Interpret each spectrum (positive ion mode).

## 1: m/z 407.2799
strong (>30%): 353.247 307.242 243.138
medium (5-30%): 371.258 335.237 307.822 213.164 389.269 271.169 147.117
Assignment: C24H38O5, [M+H]+: 3-alpha-7-beta-12-keto or an isomer (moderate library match). CC12CCC(O)CC1CC(O)C1C2CC(=O)C2(C)C(C(C)CCC(=O)O)CCC12. RT = 411 s.
Annotated peaks: 389.269: C24H37O4+ loss of H2O; 371.258: C24H35O3+ loss of 2 H2O; 353.247: C24H33O2+ loss of 3 H2O; 335.237: C24H31O+ loss of H8O4; 307.242: C23H31+; 213.164: C16H21+; 147.117: C11H15+

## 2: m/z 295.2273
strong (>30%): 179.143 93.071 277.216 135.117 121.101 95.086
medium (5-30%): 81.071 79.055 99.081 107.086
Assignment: Likely formula C18H30O3 ([M+H]+, ion C18H31O3+). Confidence 0.92. RT = 474 s.
Annotated peaks: 277.216: C18H29O2+ loss of H2O; 179.143: C12H19O+; 135.117: C10H15+; 121.101: C9H13+; 107.086: C8H11+; 99.081: C6H11O+; 95.086: C7H11+; 93.071: C7H9+; 81.071: C6H9+; 79.055: C6H7+

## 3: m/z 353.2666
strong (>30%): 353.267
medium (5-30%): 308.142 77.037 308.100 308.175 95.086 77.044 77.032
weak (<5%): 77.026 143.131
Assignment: Unknown. RT = 514 s

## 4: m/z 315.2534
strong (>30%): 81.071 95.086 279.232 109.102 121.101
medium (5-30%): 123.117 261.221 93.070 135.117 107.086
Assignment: Likely formula C18H34O4 ([M+H]+, ion C18H35O4+). Confidence 0.81. RT = 444 s.
Structure candidates for C18H34O4 [M+H]+, most likely first: 10% 18-hydroxy-(9,10)-epoxy-octadecanoate, O=C(O)CCCCCCCC1OC1CCCCCCCCO; 90% none of these
Annotated peaks: 279.232: C18H31O2+ loss of 2 H2O; 261.221: C18H29O+ loss of 3 H2O; 135.117: C10H15+; 123.117: C9H15+; 121.101: C9H13+; 109.102: C8H13+; 107.086: C8H11+; 95.086: C7H11+; 93.070: C7H9+; 81.071: C6H9+

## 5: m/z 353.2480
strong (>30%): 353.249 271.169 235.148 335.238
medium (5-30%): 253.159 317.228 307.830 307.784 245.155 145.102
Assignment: Ion formula C24H33O2+; adduct and structure open. Likely class: Steroids and steroid derivatives. Confidence 0.99. RT = 410 s.
Annotated peaks: 353.249: C24H33O2+ precursor; 335.238: C24H31O+ loss of H2O; 317.228: C24H29+ loss of 2 H2O; 271.169: C18H23O2+ loss of C6H10; 253.159: C18H21O+; 245.155: C16H21O2+; 235.148: C18H19+; 145.102: C11H13+

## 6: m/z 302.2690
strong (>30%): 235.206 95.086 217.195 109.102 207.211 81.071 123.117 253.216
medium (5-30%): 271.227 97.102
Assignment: Ion formula C17H36NO3+; adduct and structure open. Confidence 1.00. RT = 504 s.
Annotated peaks: 271.227: C16H31O3+ loss of CH5N; 253.216: C16H29O2+ loss of CH7NO; 235.206: C16H27O+ loss of CH9NO2; 217.195: C16H25+ loss of CH11NO3; 207.211: C15H27+ loss of C2H9NO3; 123.117: C9H15+; 109.102: C8H13+; 97.102: C7H13+; 95.086: C7H11+; 81.071: C6H9+

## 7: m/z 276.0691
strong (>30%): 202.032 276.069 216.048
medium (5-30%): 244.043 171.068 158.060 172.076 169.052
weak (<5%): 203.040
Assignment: Ion formula C14H14NO3S+; adduct and structure open. Confidence 0.99. RT = 460 s.
Annotated peaks: 276.069: C14H14NO3S+ precursor; 244.043: C13H10NO2S+ loss of CH4O; 216.048: C12H10NOS+ loss of C2H4O2; 202.032: C11H8NOS+ loss of C3H6O2; 172.076: C11H10NO+; 171.068: C11H9NO+•; 158.060: C10H8NO+

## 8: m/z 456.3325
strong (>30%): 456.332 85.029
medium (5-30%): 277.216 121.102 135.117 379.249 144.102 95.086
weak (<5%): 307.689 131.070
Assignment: [M+H]+ of CAR 18:2;O2, C25H45NO6 (rule-based lipid annotation). RT = 394 s.
Annotated peaks: 456.332: C25H46NO6+ precursor; 379.249: C22H35O5+ loss of C3H11NO; 277.216: C18H29O2+; 144.102: C7H14NO2+; 135.117: C10H15+; 131.070: C6H11O3+; 121.102: C9H13+; 95.086: C7H11+; 85.029: C4H5O2+

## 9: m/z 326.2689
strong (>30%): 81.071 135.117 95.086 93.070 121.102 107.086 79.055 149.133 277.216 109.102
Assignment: Likely formula C19H32O3 ([M+NH4]+, ion C19H36NO3+). Confidence 0.77. RT = 500 s.
Annotated peaks: 277.216: C18H29O2+ loss of CH7NO; 149.133: C11H17+; 135.117: C10H15+; 121.102: C9H13+; 109.102: C8H13+; 107.086: C8H11+; 95.086: C7H11+; 93.070: C7H9+; 81.071: C6H9+; 79.055: C6H7+

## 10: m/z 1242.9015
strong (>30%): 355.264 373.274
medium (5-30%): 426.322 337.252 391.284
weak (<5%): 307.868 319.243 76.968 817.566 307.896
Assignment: No confident match or formula. RT = 429 s

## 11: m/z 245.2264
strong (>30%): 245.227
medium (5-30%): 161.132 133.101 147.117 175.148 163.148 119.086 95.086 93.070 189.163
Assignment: Ion formula C18H29+; adduct and structure open. Confidence 1.00. RT = 499 s.
Structure candidates for C18H30O [M+H-H2O]+, most likely first: 44% octadeca-7,9,12,15-tetraen-6-ol, CCC=CCC=CCC=CC=CC(O)CCCCC; 6% octadeca-3,6,10,12-tetraen-9-ol, CCC=CCC=CCC(O)C=CC=CCCCCC; 4% octadeca-4,6,9,12-tetraen-3-ol, CCCCCC=CCC=CCC=CC=CC(O)CC; 46% none of these
Annotated peaks: 245.227: C18H29+ precursor; 175.148: C13H19+ loss of C5H10; 163.148: C12H19+ loss of C6H10; 161.132: C12H17+ loss of C6H12; 147.117: C11H15+ loss of C7H14; 133.101: C10H13+; 119.086: C9H11+; 95.086: C7H11+; 93.070: C7H9+

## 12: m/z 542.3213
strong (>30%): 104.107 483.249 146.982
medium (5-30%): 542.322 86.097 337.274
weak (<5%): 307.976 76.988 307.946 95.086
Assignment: Likely formula C26H50NO7P ([M+Na]+, ion C26H50NNaO7P+). Confidence 0.99. RT = 454 s.
Annotated peaks: 542.322: C26H50NNaO7P+ precursor; 483.249: C23H41NaO7P+ loss of C3H9N; 146.982: C2H5NaO4P+; 104.107: C5H14NO+; 86.097: C5H12N+

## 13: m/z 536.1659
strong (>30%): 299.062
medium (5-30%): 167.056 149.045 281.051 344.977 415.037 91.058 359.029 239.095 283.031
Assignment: Not annotated. RT = 537 s

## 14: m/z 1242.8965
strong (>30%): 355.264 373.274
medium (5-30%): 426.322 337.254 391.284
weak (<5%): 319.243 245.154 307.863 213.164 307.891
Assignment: No annotation. RT = 429 s

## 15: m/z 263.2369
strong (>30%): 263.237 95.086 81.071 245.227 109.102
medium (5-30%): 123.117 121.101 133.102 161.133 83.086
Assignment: Ion formula C18H31O+; adduct and structure open. Confidence 1.00. RT = 501 s.
Annotated peaks: 263.237: C18H31O+ precursor; 245.227: C18H29+ loss of H2O; 161.133: C12H17+; 133.102: C10H13+; 123.117: C9H15+; 121.101: C9H13+; 109.102: C8H13+; 95.086: C7H11+; 83.086: C6H11+; 81.071: C6H9+

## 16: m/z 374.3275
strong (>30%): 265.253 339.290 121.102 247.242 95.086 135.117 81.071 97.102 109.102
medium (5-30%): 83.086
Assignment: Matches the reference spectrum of MG 18:1: C21H40O4, ion [M+NH4]+. The chain is known only by its carbons and double bonds. RT = 516 s.
Annotated peaks: 339.290: C21H39O3+ loss of H2O + NH3; 265.253: C18H33O+; 247.242: C18H31+; 135.117: C10H15+; 121.102: C9H13+; 109.102: C8H13+; 97.102: C7H13+; 95.086: C7H11+; 83.086: C6H11+; 81.071: C6H9+

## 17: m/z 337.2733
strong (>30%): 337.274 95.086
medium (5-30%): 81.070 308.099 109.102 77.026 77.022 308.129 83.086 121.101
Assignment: Ion formula C21H37O3+; adduct and structure open. Confidence 0.98. RT = 497 s.
Structure candidates for C21H36O3 [M+H]+, most likely first: 16% Pregnanetriol, CC(O)C1(O)CCC2C3CCC4CC(O)CCC4(C)C3CCC21C; 3% CCC1CCC2C3CCC4CC(O)(O)C(O)CC4(C)C3CCC12C; 81% none of these
Annotated peaks: 337.274: C21H37O3+ precursor; 121.101: C9H13+; 109.102: C8H13+; 95.086: C7H11+; 83.086: C6H11+; 81.070: C6H9+

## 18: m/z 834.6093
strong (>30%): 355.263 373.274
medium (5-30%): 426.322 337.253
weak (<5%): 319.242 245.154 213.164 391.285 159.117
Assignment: Ion formula C48H84NO10+; adduct and structure open. Confidence 0.95. RT = 428 s.
Annotated peaks: 426.322: C24H44NO5+; 373.274: C24H37O3+; 355.263: C24H35O2+; 337.253: C24H33O+; 319.242: C24H31+; 245.154: C16H21O2+

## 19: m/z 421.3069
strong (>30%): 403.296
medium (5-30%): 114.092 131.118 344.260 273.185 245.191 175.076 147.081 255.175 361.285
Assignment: Likely formula C24H40N2O4 ([M+H]+, ion C24H41N2O4+). Confidence 0.80. RT = 443 s.
Annotated peaks: 403.296: C24H39N2O3+ loss of H2O; 361.285: C22H37N2O2+ loss of C2H4O2; 344.260: C22H34NO2+ loss of C2H7NO2; 273.185: C18H25O2+; 245.191: C17H25O+; 175.076: C11H11O2+; 147.081: C10H11O+; 131.118: C6H15N2O+; 114.092: C6H12NO+

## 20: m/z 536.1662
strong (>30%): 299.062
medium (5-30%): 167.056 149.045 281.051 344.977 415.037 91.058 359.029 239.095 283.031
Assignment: Unknown. RT = 547 s

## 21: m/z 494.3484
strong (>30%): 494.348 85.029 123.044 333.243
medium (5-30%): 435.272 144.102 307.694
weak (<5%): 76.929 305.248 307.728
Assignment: [M+H]+ of CAR 21:4;O2, C28H47NO6 (rule-based lipid annotation). Only the carbons, unsaturation and extra oxygens of the chain are known. RT = 401 s.
Annotated peaks: 494.348: C28H48NO6+ precursor; 333.243: C21H33O3+; 305.248: C20H33O2+; 144.102: C7H14NO2+; 123.044: C7H7O2+; 85.029: C4H5O2+

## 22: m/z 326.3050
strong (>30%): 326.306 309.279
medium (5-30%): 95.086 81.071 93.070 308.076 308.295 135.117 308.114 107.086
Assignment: [M+H]+ of NAE 18:1, C20H39NO2. Confidence 0.92. RT = 506 s.
Annotated peaks: 326.306: C20H40NO2+ precursor; 309.279: C20H37O2+ loss of NH3; 308.295: C20H38NO+ loss of H2O; 135.117: C10H15+; 107.086: C8H11+; 95.086: C7H11+; 93.070: C7H9+; 81.071: C6H9+

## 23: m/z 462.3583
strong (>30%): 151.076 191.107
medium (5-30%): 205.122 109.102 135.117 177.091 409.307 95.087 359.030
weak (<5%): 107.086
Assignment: Likely formula C28H44O4 ([M+NH4]+, ion C28H48NO4+). Confidence 0.96. RT = 485 s.
Annotated peaks: 205.122: C13H17O2+; 191.107: C12H15O2+; 177.091: C11H13O2+; 151.076: C9H11O2+; 135.117: C10H15+; 109.102: C8H13+; 107.086: C8H11+; 95.087: C7H11+

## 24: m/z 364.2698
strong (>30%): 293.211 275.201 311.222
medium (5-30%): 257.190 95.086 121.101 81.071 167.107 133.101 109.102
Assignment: Likely formula C18H34O6 ([M+NH4]+, ion C18H38NO6+). Confidence 0.96. RT = 390 s.
Structure candidates for C18H34O6 [M+NH4]+, most likely first: 46% Phloionic acid, O=C(O)CCCCCCCC(O)C(O)CCCCCCCC(=O)O; 54% none of these
Annotated peaks: 311.222: C18H31O4+ loss of 2 H2O + NH3; 293.211: C18H29O3+ loss of H9NO3; 275.201: C18H27O2+ loss of H11NO4; 167.107: C10H15O2+; 133.101: C10H13+; 121.101: C9H13+; 109.102: C8H13+; 95.086: C7H11+; 81.071: C6H9+

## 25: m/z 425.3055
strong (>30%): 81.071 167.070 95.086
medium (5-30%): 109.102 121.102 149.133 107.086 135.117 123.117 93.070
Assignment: Ion formula C28H41O3+; adduct and structure open. Confidence 1.00. RT = 552 s.
Annotated peaks: 167.070: C9H11O3+; 149.133: C11H17+; 135.117: C10H15+; 123.117: C9H15+; 121.102: C9H13+; 109.102: C8H13+; 107.086: C8H11+; 95.086: C7H11+; 93.070: C7H9+; 81.071: C6H9+

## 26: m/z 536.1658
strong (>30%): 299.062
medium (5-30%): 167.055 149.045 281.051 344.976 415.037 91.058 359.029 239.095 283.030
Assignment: Unassigned. RT = 532 s

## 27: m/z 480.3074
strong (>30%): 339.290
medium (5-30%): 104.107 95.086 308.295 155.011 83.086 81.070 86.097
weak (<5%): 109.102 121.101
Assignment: Lipid: LPE 18:1 (C23H46NO7P, [M+H]+). Double-bond position and branching are not determined. RT = 467 s.
Annotated peaks: 339.290: C21H39O3+; 308.295: C20H38NO+; 155.011: C3H8O5P+; 121.101: C9H13+; 109.102: C8H13+; 95.086: C7H11+; 83.086: C6H11+; 81.070: C6H9+

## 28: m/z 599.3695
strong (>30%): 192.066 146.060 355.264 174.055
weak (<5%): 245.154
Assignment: Likely formula C34H47NO7 ([M+NH4]+, ion C34H51N2O7+). Confidence 0.98. RT = 459 s.
Structure candidates for C34H47NO7 [M+NH4]+, most likely first: 15% CC(CCC(=O)O)C1CCC2C3C(O)CC4CC(OC(=O)CC5C(=O)Nc6ccccc65)CCC4(C)C3CC(O)C12C (in silico); 85% none of these
Annotated peaks: 355.264: C24H35O2+; 192.066: C10H10NO3+; 174.055: C10H8NO2+; 146.060: C9H8NO+

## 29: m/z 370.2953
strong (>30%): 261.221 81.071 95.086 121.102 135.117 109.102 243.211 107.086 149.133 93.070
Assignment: Level 3: C21H36O4 | [M+NH4]+ | MG 18:3 or isomer. RT = 486 s.
Annotated peaks: 261.221: C18H29O+; 243.211: C18H27+; 149.133: C11H17+; 135.117: C10H15+; 121.102: C9H13+; 109.102: C8H13+; 107.086: C8H11+; 95.086: C7H11+; 93.070: C7H9+; 81.071: C6H9+

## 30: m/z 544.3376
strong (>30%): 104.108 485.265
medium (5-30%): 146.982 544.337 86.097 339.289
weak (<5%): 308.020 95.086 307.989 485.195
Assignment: LPC 18:1, C26H52NO7P, [M+Na]+ (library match). The chain is known only by its carbons and double bonds. RT = 466 s.
Annotated peaks: 544.337: C26H52NNaO7P+ precursor; 485.265: C23H43NaO7P+ loss of C3H9N; 146.982: C2H5NaO4P+; 104.108: C5H14NO+; 95.086: C7H11+; 86.097: C5H12N+

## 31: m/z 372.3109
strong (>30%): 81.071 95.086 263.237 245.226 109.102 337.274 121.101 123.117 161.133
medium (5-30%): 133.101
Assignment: C21H38O4, seen as [M+NH4]+: MG 18:2. RT = 502 s.
Annotated peaks: 337.274: C21H37O3+ loss of H2O + NH3; 263.237: C18H31O+; 245.226: C18H29+; 161.133: C12H17+; 133.101: C10H13+; 123.117: C9H15+; 121.101: C9H13+; 109.102: C8H13+; 95.086: C7H11+; 81.071: C6H9+

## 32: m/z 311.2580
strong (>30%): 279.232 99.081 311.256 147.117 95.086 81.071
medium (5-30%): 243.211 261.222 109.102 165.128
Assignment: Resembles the [M+H]+ spectrum of FA 18:2;O (m/z 297.2424); the precursor differs by +CH2. (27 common, 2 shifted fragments) Likely C19H34O3, observed as [M+H]+. Suggests one more CH2 (methylated form or homolog). The scaffold is a hypothesis. RT = 510 s.
Annotated peaks: 311.256: C19H35O3+ precursor; 279.232: C18H31O2+ loss of CH4O; 261.222: C18H29O+ loss of CH6O2; 243.211: C18H27+ loss of CH8O3; 165.128: C11H17O+; 147.117: C11H15+; 109.102: C8H13+; 99.081: C6H11O+; 95.086: C7H11+; 81.071: C6H9+

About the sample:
Species: Mus musculus
MS platform: Q Exactive
Run details: material: feces; method: C18 reverse phase, positive ESI, Q Exactive; health: healthy; extract: methanol-water (4:1)
Project: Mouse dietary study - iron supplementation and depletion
